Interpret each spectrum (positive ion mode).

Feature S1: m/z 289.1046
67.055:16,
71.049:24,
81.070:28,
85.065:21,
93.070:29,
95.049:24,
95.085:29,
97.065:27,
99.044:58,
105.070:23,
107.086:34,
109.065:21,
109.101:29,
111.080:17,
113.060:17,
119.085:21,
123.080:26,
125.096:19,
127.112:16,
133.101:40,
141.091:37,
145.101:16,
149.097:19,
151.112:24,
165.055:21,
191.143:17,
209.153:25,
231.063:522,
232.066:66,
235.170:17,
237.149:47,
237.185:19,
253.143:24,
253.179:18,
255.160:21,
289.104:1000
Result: C14H18NaO5+; most likely C14H18O5 as [M+Na]+. No structure assigned. (p = 0.94). RT 2.6 min.
Annotated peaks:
71.049: C4H7O+
81.070: C6H9+
85.065: C5H9O+
93.070: C7H9+ (C7H9NaO5 lost)
95.049: C6H7O+ (C8H11NaO4 lost)
95.085: C7H11+ (C7H7NaO5 lost)
97.065: C6H9O+ (C8H9NaO4 lost)
99.044: C5H7O2+ (C9H11NaO3 lost)
105.070: C8H9+ (C6H9NaO5 lost)
107.086: C8H11+ (C6H7NaO5 lost)
109.101: C8H13+ (C6H5NaO5 lost)
119.085: C9H11+ (C5H7NaO5 lost)
123.080: C8H11O+ (C6H7NaO4 lost)
133.101: C10H13+ (C4H5NaO5 lost)
141.091: C8H13O2+ (C6H5NaO3 lost)
151.112: C10H15O+ (C4H3NaO4 lost)
165.055: C9H9O3+ (C5H9NaO2 lost)
231.063: C11H12NaO4+ (C3H6O lost)
289.104: C14H18NaO5+ precursor

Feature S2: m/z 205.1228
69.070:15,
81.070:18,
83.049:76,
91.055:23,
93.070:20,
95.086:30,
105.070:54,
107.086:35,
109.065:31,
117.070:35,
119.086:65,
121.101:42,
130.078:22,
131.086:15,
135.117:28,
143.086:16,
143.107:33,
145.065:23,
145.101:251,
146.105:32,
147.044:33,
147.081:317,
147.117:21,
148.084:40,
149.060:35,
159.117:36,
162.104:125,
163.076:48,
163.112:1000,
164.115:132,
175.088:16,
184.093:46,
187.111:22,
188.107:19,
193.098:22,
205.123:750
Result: The ion is C13H17O2+. (p = 1.00). RT 2.8 min.
Annotated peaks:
83.049: C5H7O+ (C8H10O lost)
105.070: C8H9+ (C5H8O2 lost)
119.086: C9H11+ (C4H6O2 lost)
121.101: C9H13+ (C4H4O2 lost)
145.101: C11H13+ (C2H4O2 lost)
147.081: C10H11O+ (C3H6O lost)
162.104: C11H14O+•
163.076: C10H11O2+ (C3H6 lost)
163.112: C11H15O+ (C2H2O lost)
205.123: C13H17O2+ precursor

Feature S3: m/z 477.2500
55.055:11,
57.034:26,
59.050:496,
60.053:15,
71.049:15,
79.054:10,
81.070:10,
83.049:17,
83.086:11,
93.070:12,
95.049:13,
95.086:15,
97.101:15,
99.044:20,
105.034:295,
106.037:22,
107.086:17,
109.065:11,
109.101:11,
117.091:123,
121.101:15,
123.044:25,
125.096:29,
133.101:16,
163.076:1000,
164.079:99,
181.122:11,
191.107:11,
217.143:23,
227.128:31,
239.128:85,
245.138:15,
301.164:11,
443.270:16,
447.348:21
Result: The ion is C26H37O8+. Class: Benzene and substituted derivatives. (p = 0.99). RT 3.0 min.
Annotated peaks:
59.050: C3H7O+
105.034: C7H5O+
117.091: C6H13O2+
163.076: C10H11O2+
239.128: C13H19O4+
Chance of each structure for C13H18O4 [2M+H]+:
1-(2-hydroxypropoxy)propan-2-yl benzoate, CC(O)COCC(C)OC(=O)c1ccccc1, p=30%
3-(3-hydroxypropoxy)propyl benzoate, O=C(OCCCOCCCO)c1ccccc1, p=12%
1-(1-hydroxypropan-2-yloxy)propan-2-yl benzoate, CC(CO)OCC(C)OC(=O)c1ccccc1, p=8%
2-(2-hydroxypropoxy)propyl benzoate, CC(O)COC(C)COC(=O)c1ccccc1, p=7%
something else, p=43%

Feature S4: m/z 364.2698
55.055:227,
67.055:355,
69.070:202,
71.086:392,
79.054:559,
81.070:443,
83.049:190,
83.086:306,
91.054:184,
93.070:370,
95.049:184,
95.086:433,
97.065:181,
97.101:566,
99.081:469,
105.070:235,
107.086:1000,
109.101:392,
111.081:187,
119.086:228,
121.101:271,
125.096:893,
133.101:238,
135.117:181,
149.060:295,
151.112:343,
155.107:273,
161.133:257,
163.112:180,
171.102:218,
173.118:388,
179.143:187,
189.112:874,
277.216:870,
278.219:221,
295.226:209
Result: C18H38NO6+; most likely C18H34O6 as [M+NH4]+. No structure assigned. (p = 0.93). RT 3.1 min.
Annotated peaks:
55.055: C4H7+
67.055: C5H7+
69.070: C5H9+
71.086: C5H11+
79.054: C6H7+
81.070: C6H9+
83.049: C5H7O+
83.086: C6H11+
91.054: C7H7+
93.070: C7H9+
95.049: C6H7O+
95.086: C7H11+
97.065: C6H9O+
97.101: C7H13+
99.081: C6H11O+
105.070: C8H9+
107.086: C8H11+
109.101: C8H13+
111.081: C7H11O+
119.086: C9H11+
121.101: C9H13+
125.096: C8H13O+
133.101: C10H13+
135.117: C10H15+
149.060: C9H9O2+
151.112: C10H15O+
155.107: C9H15O2+
161.133: C12H17+
163.112: C11H15O+
171.102: C9H15O3+ (C9H23NO3 lost)
173.118: C9H17O3+ (C9H21NO3 lost)
179.143: C12H19O+ (C6H19NO5 lost)
189.112: C9H17O4+ (C9H21NO2 lost)

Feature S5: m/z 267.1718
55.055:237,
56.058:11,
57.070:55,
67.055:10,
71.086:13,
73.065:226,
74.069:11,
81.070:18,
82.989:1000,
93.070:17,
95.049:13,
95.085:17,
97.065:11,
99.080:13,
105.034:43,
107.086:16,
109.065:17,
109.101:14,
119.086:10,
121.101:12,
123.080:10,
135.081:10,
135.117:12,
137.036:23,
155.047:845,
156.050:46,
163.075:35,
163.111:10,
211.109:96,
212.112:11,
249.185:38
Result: C12H28O4P+; most likely C12H27O4P as [M+H]+. No structure assigned. (p = 0.93). RT 3.5 min.
Annotated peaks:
55.055: C4H7+
57.070: C4H9+
73.065: C4H9O+ (C8H19O3P lost)
82.989: H4O3P+ (C12H24O lost)
155.047: C4H12O4P+ (C8H16 lost)
211.109: C8H20O4P+ (C4H8 lost)

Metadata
Mass spectrometer: Q Exactive
Extract: ethanol-water (9:1)
Method: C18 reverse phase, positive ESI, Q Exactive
Run type: medium control
